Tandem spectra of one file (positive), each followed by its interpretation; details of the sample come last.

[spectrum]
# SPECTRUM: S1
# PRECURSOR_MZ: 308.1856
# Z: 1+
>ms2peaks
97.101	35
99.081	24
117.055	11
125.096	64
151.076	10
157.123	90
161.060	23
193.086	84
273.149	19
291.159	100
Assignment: C17H26NO4+; most likely C17H22O4 as [M+NH4]+. No structure assigned. Eluted at 530 s.
Fragment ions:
  m/z 97.101 C7H13+
  m/z 99.081 C6H11O+
  m/z 117.055 C5H9O3+
  m/z 125.096 C8H13O+
  m/z 151.076 C9H11O2+
  m/z 157.123 C9H17O2+
  m/z 161.060 C10H9O2+
  m/z 193.086 C11H13O3+
  m/z 273.149 C17H21O3+ loss of H2O + NH3
  m/z 291.159 C17H23O4+ loss of NH3

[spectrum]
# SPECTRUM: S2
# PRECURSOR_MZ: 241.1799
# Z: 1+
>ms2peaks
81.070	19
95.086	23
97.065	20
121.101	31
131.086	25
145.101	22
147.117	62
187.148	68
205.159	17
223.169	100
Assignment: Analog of FA 18:2;O; mass difference -56.0626, -C4H8. Formula C14H24O3, [M+H]+. Reads as C4H8 fewer (shorter chain). The link is tentative. Eluted at 540 s.
Fragment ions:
  m/z 81.070 C6H9+
  m/z 95.086 C7H11+
  m/z 97.065 C6H9O+
  m/z 121.101 C9H13+
  m/z 131.086 C10H11+
  m/z 145.101 C11H13+ loss of C3H12O3
  m/z 147.117 C11H15+ loss of C3H10O3
  m/z 187.148 C14H19+ loss of 3 H2O
  m/z 205.159 C14H21O+ loss of 2 H2O
  m/z 223.169 C14H23O2+ loss of H2O

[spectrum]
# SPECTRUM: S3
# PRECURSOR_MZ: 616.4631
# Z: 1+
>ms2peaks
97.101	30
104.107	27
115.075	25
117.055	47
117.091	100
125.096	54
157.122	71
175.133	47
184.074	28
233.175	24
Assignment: Composition C30H66NO11+; not identified further. Eluted at 542 s.
Fragment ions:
  m/z 97.101 C7H13+
  m/z 115.075 C6H11O2+
  m/z 117.055 C5H9O3+
  m/z 117.091 C6H13O2+
  m/z 125.096 C8H13O+
  m/z 157.122 C9H17O2+
  m/z 175.133 C9H19O3+
  m/z 184.074 C9H12O4+•
  m/z 233.175 C12H25O4+

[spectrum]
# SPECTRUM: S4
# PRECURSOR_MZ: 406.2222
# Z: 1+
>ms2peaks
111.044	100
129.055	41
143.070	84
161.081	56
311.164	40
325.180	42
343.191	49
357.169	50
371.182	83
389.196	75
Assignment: C22H32NO6+; most likely C22H28O6 as [M+NH4]+. No structure assigned. Eluted at 543 s.
Fragment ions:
  m/z 111.044 C6H7O2+
  m/z 129.055 C6H9O3+
  m/z 143.070 C7H11O3+
  m/z 161.081 C7H13O4+
  m/z 311.164 C20H23O3+ loss of C2H9NO3
  m/z 325.180 C21H25O3+ loss of CH7NO3
  m/z 343.191 C21H27O4+ loss of CH5NO2
  m/z 357.169 C21H25O5+ loss of CH7NO
  m/z 389.196 C22H29O6+ loss of NH3

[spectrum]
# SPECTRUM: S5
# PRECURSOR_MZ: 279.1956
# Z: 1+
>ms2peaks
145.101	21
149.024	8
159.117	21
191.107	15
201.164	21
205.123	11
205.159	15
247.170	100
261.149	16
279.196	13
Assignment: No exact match. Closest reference: Methyl jasmonate, CCC=CCC1C(=O)CCC1CC(=O)OC ([M+H]+ 225.1485), shifted by +54.0470 (+C4H6). So [M+H]+ of C17H26O3. The scaffold is a hypothesis. Eluted at 544 s.
Fragment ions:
  m/z 145.101 C11H13+
  m/z 159.117 C12H15+
  m/z 191.107 C12H15O2+ loss of C5H12O
  m/z 201.164 C15H21+ loss of C2H6O3
  m/z 205.123 C13H17O2+ loss of C4H10O
  m/z 205.159 C14H21O+ loss of C3H6O2
  m/z 247.170 C16H23O2+ loss of CH4O
  m/z 279.196 C17H27O3+ precursor

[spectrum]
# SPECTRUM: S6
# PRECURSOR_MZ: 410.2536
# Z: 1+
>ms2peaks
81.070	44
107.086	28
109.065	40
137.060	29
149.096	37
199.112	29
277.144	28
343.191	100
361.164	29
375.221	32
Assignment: C22H36NO6+; most likely C22H32O6 as [M+NH4]+. No structure assigned. Eluted at 544 s.
Fragment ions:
  m/z 81.070 C6H9+
  m/z 107.086 C8H11+
  m/z 109.065 C7H9O+
  m/z 137.060 C8H9O2+
  m/z 149.096 C10H13O+
  m/z 199.112 C14H15O+
  m/z 277.144 C16H21O4+
  m/z 343.191 C21H27O4+ loss of CH9NO2

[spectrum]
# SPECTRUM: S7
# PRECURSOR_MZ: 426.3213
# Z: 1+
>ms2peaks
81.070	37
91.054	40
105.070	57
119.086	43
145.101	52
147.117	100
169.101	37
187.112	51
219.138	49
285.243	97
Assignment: C24H44NO5+; most likely C24H40O5 as [M+NH4]+. No structure assigned. Eluted at 561 s.
Fragment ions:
  m/z 81.070 C6H9+
  m/z 91.054 C7H7+
  m/z 105.070 C8H9+
  m/z 119.086 C9H11+
  m/z 145.101 C11H13+
  m/z 147.117 C11H15+
  m/z 169.101 C13H13+
  m/z 187.112 C13H15O+
  m/z 219.138 C14H19O2+
  m/z 285.243 C17H33O3+

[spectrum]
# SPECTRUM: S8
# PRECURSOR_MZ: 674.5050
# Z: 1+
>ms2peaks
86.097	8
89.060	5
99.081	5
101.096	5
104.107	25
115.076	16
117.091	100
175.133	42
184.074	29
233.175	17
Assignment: Composition C33H72NO12+; not identified further. Eluted at 566 s.
Fragment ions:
  m/z 89.060 C4H9O2+
  m/z 99.081 C6H11O+
  m/z 101.096 C6H13O+
  m/z 115.076 C6H11O2+
  m/z 117.091 C6H13O2+
  m/z 175.133 C9H19O3+
  m/z 184.074 C9H12O4+•
  m/z 233.175 C12H25O4+

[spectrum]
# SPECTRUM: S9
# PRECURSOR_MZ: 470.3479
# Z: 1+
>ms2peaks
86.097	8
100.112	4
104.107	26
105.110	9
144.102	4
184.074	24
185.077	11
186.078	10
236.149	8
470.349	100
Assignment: Lipid: LDGTS 16:2 (C26H47NO6, [M+H]+). Double-bond position and branching are not determined. Eluted at 569 s.
Fragment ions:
  m/z 100.112 C6H14N+
  m/z 144.102 C7H14NO2+
  m/z 236.149 C10H22NO5+
  m/z 470.349 C26H48NO6+ precursor

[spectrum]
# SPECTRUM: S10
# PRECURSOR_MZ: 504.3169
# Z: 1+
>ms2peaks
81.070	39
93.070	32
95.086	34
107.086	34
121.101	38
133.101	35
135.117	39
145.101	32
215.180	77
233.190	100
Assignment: C25H46NO9+; most likely C25H42O9 as [M+NH4]+. No structure assigned. Eluted at 574 s.
Fragment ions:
  m/z 81.070 C6H9+
  m/z 93.070 C7H9+
  m/z 95.086 C7H11+
  m/z 107.086 C8H11+
  m/z 121.101 C9H13+
  m/z 133.101 C10H13+
  m/z 135.117 C10H15+
  m/z 145.101 C11H13+
  m/z 215.180 C16H23+
  m/z 233.190 C16H25O+

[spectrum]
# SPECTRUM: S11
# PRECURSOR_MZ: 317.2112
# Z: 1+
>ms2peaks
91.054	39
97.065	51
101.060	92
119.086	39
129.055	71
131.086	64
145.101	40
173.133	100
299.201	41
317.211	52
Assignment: Composition C20H29O3+; not identified further. Eluted at 580 s.
Fragment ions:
  m/z 91.054 C7H7+
  m/z 97.065 C6H9O+
  m/z 101.060 C5H9O2+
  m/z 119.086 C9H11+
  m/z 129.055 C6H9O3+
  m/z 131.086 C10H11+
  m/z 145.101 C11H13+
  m/z 173.133 C13H17+
  m/z 299.201 C20H27O2+ loss of H2O
  m/z 317.211 C20H29O3+ precursor

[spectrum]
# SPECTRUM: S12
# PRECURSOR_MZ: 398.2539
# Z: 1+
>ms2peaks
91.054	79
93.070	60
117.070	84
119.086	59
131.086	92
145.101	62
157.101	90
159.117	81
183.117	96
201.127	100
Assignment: Composition C21H36NO6+; not identified further. Eluted at 582 s.
Fragment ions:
  m/z 91.054 C7H7+
  m/z 93.070 C7H9+
  m/z 117.070 C9H9+
  m/z 119.086 C9H11+
  m/z 131.086 C10H11+
  m/z 145.101 C11H13+
  m/z 157.101 C12H13+
  m/z 159.117 C12H15+
  m/z 183.117 C14H15+
  m/z 201.127 C14H17O+

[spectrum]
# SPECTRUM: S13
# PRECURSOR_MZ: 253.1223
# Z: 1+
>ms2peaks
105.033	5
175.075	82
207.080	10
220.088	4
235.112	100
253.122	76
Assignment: C17H17O2+; most likely C17H16O2 as [M+H]+. No structure assigned. Eluted at 582 s.
Fragment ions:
  m/z 105.033 C7H5O+
  m/z 175.075 C11H11O2+ loss of C6H6
  m/z 207.080 C15H11O+ loss of C2H6O
  m/z 235.112 C17H15O+ loss of H2O
  m/z 253.122 C17H17O2+ precursor

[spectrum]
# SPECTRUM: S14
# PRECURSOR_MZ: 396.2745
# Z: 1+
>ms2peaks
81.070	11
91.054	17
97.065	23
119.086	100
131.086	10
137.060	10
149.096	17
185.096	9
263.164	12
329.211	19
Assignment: Composition C22H38NO5+; not identified further. Eluted at 585 s.
Fragment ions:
  m/z 81.070 C6H9+
  m/z 91.054 C7H7+
  m/z 97.065 C6H9O+
  m/z 119.086 C9H11+
  m/z 131.086 C10H11+
  m/z 137.060 C8H9O2+
  m/z 149.096 C10H13O+
  m/z 185.096 C13H13O+
  m/z 263.164 C16H23O3+
  m/z 329.211 C21H29O3+ loss of CH9NO2

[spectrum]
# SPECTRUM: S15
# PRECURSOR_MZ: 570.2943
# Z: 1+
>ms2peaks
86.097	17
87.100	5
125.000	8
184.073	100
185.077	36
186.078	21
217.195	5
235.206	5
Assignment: Unknown. Eluted at 586 s.

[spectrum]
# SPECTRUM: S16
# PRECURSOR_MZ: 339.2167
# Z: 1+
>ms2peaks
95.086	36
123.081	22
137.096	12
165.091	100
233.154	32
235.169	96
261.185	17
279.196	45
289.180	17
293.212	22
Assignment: Composition C19H31O5+; not identified further. Eluted at 588 s.
Fragment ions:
  m/z 95.086 C7H11+
  m/z 123.081 C8H11O+
  m/z 137.096 C9H13O+
  m/z 165.091 C10H13O2+
  m/z 233.154 C15H21O2+
  m/z 235.169 C15H23O2+
  m/z 261.185 C17H25O2+ loss of C2H6O3
  m/z 279.196 C17H27O3+ loss of C2H4O2
  m/z 289.180 C18H25O3+ loss of CH6O2
  m/z 293.212 C18H29O3+ loss of CH2O2

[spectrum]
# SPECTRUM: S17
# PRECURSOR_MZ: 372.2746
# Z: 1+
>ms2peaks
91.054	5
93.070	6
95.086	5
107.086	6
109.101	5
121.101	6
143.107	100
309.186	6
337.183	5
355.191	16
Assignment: C20H38NO5+; most likely C20H34O5 as [M+NH4]+. No structure assigned. Eluted at 588 s.
Fragment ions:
  m/z 91.054 C7H7+
  m/z 93.070 C7H9+
  m/z 95.086 C7H11+
  m/z 107.086 C8H11+
  m/z 109.101 C8H13+
  m/z 121.101 C9H13+
  m/z 143.107 C8H15O2+

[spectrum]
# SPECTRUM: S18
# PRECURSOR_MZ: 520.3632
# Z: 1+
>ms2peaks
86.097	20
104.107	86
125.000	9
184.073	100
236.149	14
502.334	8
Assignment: Lipid: LDGTS 20:5 (C30H49NO6, [M+H]+). Eluted at 590 s.
Fragment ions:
  m/z 236.149 C10H22NO5+

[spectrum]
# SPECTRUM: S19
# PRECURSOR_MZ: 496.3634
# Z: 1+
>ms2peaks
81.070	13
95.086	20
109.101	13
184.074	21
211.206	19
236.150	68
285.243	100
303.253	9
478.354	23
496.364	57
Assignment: [M+H]+ of LDGTS 18:3, C28H49NO6 (rule-based lipid annotation). The chain is known only by its carbons and double bonds. Eluted at 591 s.
Fragment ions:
  m/z 81.070 C6H9+
  m/z 95.086 C7H11+
  m/z 109.101 C8H13+
  m/z 211.206 C14H27O+
  m/z 236.150 C10H22NO5+
  m/z 285.243 C17H33O3+
  m/z 303.253 C17H35O4+
  m/z 478.354 C28H48NO5+ loss of H2O
  m/z 496.364 C28H50NO6+ precursor

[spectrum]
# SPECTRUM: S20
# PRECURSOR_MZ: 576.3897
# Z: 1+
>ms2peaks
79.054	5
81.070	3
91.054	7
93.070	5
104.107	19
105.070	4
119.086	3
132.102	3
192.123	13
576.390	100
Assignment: Composition C33H54NO7+; not identified further. Eluted at 592 s.
Fragment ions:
  m/z 79.054 C6H7+
  m/z 81.070 C6H9+
  m/z 91.054 C7H7+
  m/z 93.070 C7H9+
  m/z 104.107 C5H14NO+
  m/z 105.070 C8H9+
  m/z 119.086 C9H11+
  m/z 132.102 C6H14NO2+
  m/z 192.123 C8H18NO4+
  m/z 576.390 C33H54NO7+ precursor

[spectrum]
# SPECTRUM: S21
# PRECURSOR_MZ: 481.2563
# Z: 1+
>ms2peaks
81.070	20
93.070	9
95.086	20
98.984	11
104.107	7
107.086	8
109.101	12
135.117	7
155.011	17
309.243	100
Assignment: [M+H]+ of LPG 16:2, C22H41O9P. Eluted at 595 s.
Fragment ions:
  m/z 81.070 C6H9+
  m/z 93.070 C7H9+
  m/z 95.086 C7H11+
  m/z 98.984 H4O4P+
  m/z 107.086 C8H11+
  m/z 109.101 C8H13+
  m/z 135.117 C10H15+
  m/z 155.011 C3H8O5P+
  m/z 309.243 C19H33O3+

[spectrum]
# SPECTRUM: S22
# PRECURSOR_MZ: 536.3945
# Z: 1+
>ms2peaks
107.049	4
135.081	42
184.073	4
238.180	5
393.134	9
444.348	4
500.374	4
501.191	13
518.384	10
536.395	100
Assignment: Composition C31H54NO6+; not identified further. Eluted at 595 s.
Fragment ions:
  m/z 107.049 C7H7O+
  m/z 135.081 C9H11O+
  m/z 184.073 C9H12O4+•
  m/z 238.180 C14H24NO2+
  m/z 444.348 C28H46NO3+ loss of C3H8O3
  m/z 500.374 C31H50NO4+ loss of 2 H2O
  m/z 518.384 C31H52NO5+ loss of H2O
  m/z 536.395 C31H54NO6+ precursor

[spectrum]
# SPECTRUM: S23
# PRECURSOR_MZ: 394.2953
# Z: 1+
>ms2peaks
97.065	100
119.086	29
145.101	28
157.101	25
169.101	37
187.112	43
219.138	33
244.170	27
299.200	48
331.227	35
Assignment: Composition C23H40NO4+; not identified further. Eluted at 597 s.
Fragment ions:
  m/z 97.065 C6H9O+
  m/z 119.086 C9H11+
  m/z 145.101 C11H13+
  m/z 157.101 C12H13+
  m/z 169.101 C13H13+
  m/z 187.112 C13H15O+
  m/z 219.138 C14H19O2+
  m/z 299.200 C20H27O2+ loss of C3H13NO2
  m/z 331.227 C21H31O3+ loss of C2H9NO

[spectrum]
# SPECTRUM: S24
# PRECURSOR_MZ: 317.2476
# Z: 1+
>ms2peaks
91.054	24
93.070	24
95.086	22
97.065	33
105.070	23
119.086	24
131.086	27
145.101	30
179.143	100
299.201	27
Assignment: C21H33O2+; most likely C21H32O2 as [M+H]+. No structure assigned. Eluted at 598 s.
Fragment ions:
  m/z 91.054 C7H7+
  m/z 93.070 C7H9+
  m/z 95.086 C7H11+
  m/z 97.065 C6H9O+
  m/z 105.070 C8H9+
  m/z 119.086 C9H11+
  m/z 131.086 C10H11+
  m/z 145.101 C11H13+
  m/z 179.143 C12H19O+

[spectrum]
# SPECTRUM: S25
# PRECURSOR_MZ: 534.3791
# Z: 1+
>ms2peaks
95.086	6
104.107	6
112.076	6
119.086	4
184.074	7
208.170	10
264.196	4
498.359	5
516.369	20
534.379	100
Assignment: Level 4: C31H52NO6+. Eluted at 604 s.
Fragment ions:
  m/z 95.086 C7H11+
  m/z 104.107 C5H14NO+
  m/z 112.076 C6H10NO+
  m/z 119.086 C9H11+
  m/z 184.074 C9H12O4+•
  m/z 208.170 C13H22NO+
  m/z 264.196 C16H26NO2+
  m/z 498.359 C31H48NO4+ loss of 2 H2O
  m/z 516.369 C31H50NO5+ loss of H2O
  m/z 534.379 C31H52NO6+ precursor

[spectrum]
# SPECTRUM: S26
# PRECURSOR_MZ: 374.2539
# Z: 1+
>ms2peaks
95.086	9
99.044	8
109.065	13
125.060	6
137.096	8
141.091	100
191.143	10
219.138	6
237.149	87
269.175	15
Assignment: C19H36NO6+; most likely C19H32O6 as [M+NH4]+. No structure assigned. Eluted at 607 s.
Fragment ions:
  m/z 95.086 C7H11+
  m/z 99.044 C5H7O2+
  m/z 109.065 C7H9O+
  m/z 125.060 C7H9O2+
  m/z 137.096 C9H13O+
  m/z 141.091 C8H13O2+
  m/z 191.143 C13H19O+
  m/z 269.175 C15H25O4+

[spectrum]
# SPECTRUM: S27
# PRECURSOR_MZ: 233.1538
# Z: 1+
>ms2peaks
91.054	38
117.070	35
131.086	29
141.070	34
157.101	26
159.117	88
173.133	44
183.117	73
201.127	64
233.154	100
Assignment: Composition C15H21O2+; not identified further. May be an in-source fragment. Eluted at 609 s.
Fragment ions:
  m/z 91.054 C7H7+
  m/z 117.070 C9H9+
  m/z 131.086 C10H11+
  m/z 157.101 C12H13+ loss of C3H8O2
  m/z 159.117 C12H15+ loss of C3H6O2
  m/z 173.133 C13H17+ loss of C2H4O2
  m/z 183.117 C14H15+ loss of CH6O2
  m/z 201.127 C14H17O+ loss of CH4O
  m/z 233.154 C15H21O2+ precursor

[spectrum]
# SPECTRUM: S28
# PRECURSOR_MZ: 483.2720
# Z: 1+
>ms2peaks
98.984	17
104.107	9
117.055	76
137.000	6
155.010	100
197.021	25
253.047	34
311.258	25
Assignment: [M+H]+ of LPG 16:1, C22H43O9P. Eluted at 611 s.
Fragment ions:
  m/z 98.984 H4O4P+
  m/z 117.055 C5H9O3+
  m/z 137.000 C3H6O4P+
  m/z 155.010 C3H8O5P+
  m/z 197.021 C5H10O6P+
  m/z 253.047 C8H14O7P+
  m/z 311.258 C19H35O3+

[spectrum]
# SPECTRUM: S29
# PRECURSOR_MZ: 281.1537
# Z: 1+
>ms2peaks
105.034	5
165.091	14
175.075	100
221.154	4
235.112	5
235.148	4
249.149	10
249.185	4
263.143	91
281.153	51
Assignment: Composition C19H21O2+; not identified further. Eluted at 612 s.
Fragment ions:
  m/z 105.034 C7H5O+
  m/z 165.091 C10H13O2+
  m/z 175.075 C11H11O2+
  m/z 235.112 C17H15O+ loss of C2H6O
  m/z 235.148 C18H19+ loss of CH2O2
  m/z 263.143 C19H19O+ loss of H2O
  m/z 281.153 C19H21O2+ precursor

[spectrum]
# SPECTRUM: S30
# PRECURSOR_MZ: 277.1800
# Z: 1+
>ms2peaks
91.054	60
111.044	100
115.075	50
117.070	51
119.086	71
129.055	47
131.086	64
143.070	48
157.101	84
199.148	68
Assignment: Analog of nandrolone (CC12CCC3C4=C(CCC3C1CCC2O)CC(=O)CC4); mass difference +1.9793, +O -CH2. Likely C17H24O3, observed as [M+H]+. The link is tentative. Eluted at 612 s.
Fragment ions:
  m/z 91.054 C7H7+
  m/z 111.044 C6H7O2+
  m/z 117.070 C9H9+
  m/z 119.086 C9H11+
  m/z 131.086 C10H11+
  m/z 157.101 C12H13+
  m/z 199.148 C15H19+ loss of C2H6O3

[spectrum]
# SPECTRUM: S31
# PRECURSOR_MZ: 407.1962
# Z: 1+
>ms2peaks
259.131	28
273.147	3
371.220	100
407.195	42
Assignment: C21H33ClNaO4+; most likely C21H33ClO4 as [M+Na]+. No structure assigned. Eluted at 613 s.
Fragment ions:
  m/z 259.131 C14H20NaO3+
  m/z 371.220 C21H32NaO4+ loss of HCl
  m/z 407.195 C21H33ClNaO4+ precursor
Candidates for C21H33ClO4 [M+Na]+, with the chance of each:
  O=C(O)CCCC=CCC1C(Cl)CC(O)C1C=CC(O)C1CCCCC1: 0.23
  COC(=O)CCCCCCC1C(Cl)CC(O)C1C#CC1(O)CCCCC1: 0.09
  not listed: 0.68

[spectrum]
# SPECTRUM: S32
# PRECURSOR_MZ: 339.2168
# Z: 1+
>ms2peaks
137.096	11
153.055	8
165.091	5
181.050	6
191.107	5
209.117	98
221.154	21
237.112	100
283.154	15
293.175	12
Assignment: C19H31O5+; most likely C19H30O5 as [M+H]+. No structure assigned. Eluted at 614 s.
Fragment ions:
  m/z 137.096 C9H13O+
  m/z 153.055 C8H9O3+
  m/z 165.091 C10H13O2+
  m/z 181.050 C9H9O4+
  m/z 191.107 C12H15O2+
  m/z 209.117 C12H17O3+
  m/z 221.154 C14H21O2+
  m/z 237.112 C13H17O4+
  m/z 283.154 C15H23O5+ loss of C4H8
  m/z 293.175 C17H25O4+ loss of C2H6O

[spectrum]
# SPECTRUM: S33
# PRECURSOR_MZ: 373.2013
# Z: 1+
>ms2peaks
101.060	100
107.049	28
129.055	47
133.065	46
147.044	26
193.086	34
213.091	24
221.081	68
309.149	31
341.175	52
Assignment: Composition C22H29O5+; not identified further. Eluted at 615 s.
Fragment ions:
  m/z 101.060 C5H9O2+
  m/z 107.049 C7H7O+
  m/z 129.055 C6H9O3+
  m/z 133.065 C9H9O+
  m/z 147.044 C9H7O2+
  m/z 193.086 C11H13O3+
  m/z 213.091 C14H13O2+
  m/z 221.081 C12H13O4+
  m/z 309.149 C20H21O3+ loss of C2H8O2
  m/z 341.175 C21H25O4+ loss of CH4O

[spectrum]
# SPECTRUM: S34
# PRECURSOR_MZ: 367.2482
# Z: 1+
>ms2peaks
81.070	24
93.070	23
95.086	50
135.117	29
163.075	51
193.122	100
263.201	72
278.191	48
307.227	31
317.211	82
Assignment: Composition C21H35O5+; not identified further. Eluted at 618 s.
Fragment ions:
  m/z 81.070 C6H9+
  m/z 93.070 C7H9+
  m/z 95.086 C7H11+
  m/z 135.117 C10H15+
  m/z 163.075 C10H11O2+
  m/z 193.122 C12H17O2+
  m/z 263.201 C17H27O2+
  m/z 307.227 C19H31O3+ loss of C2H4O2
  m/z 317.211 C20H29O3+ loss of CH6O2

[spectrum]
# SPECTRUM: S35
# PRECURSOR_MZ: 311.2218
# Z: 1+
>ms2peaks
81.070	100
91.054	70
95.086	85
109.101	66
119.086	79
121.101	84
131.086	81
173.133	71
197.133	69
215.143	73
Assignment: Composition C18H31O4+; not identified further. Eluted at 623 s.
Fragment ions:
  m/z 81.070 C6H9+
  m/z 91.054 C7H7+
  m/z 95.086 C7H11+
  m/z 109.101 C8H13+
  m/z 119.086 C9H11+
  m/z 121.101 C9H13+
  m/z 131.086 C10H11+
  m/z 197.133 C15H17+
  m/z 215.143 C15H19O+ loss of C3H12O3

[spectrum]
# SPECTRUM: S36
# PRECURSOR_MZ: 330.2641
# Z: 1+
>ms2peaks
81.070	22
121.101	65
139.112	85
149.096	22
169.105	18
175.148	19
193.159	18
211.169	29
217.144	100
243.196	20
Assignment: Composition C18H36NO4+; not identified further. Eluted at 623 s.
Fragment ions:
  m/z 81.070 C6H9+
  m/z 121.101 C9H13+
  m/z 139.112 C9H15O+
  m/z 149.096 C10H13O+
  m/z 175.148 C13H19+
  m/z 211.169 C13H23O2+
  m/z 217.144 C11H21O4+
  m/z 243.196 C14H27O3+ loss of C4H9NO

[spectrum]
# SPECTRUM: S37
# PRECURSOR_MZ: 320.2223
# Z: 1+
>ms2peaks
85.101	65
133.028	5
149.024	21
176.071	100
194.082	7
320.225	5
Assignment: Composition C19H30NO3+; not identified further. Eluted at 623 s.
Fragment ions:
  m/z 85.101 C6H13+
  m/z 133.028 C8H5O2+
  m/z 149.024 C8H5O3+
  m/z 176.071 C10H10NO2+
  m/z 194.082 C10H12NO3+
  m/z 320.225 C19H30NO3+ precursor

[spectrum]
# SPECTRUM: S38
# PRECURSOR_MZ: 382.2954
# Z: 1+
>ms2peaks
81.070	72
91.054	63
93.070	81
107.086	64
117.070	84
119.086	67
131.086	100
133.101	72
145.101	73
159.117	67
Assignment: Composition C22H40NO4+; not identified further. Eluted at 624 s.
Fragment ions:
  m/z 81.070 C6H9+
  m/z 91.054 C7H7+
  m/z 93.070 C7H9+
  m/z 107.086 C8H11+
  m/z 117.070 C9H9+
  m/z 119.086 C9H11+
  m/z 131.086 C10H11+
  m/z 133.101 C10H13+
  m/z 145.101 C11H13+
  m/z 159.117 C12H15+

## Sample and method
Source given for the study: Ocean Environmental Samples
Acquired on: Q Exactive
This injection: method: Q Exactive
Data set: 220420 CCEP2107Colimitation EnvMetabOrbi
Keywords: Ocean
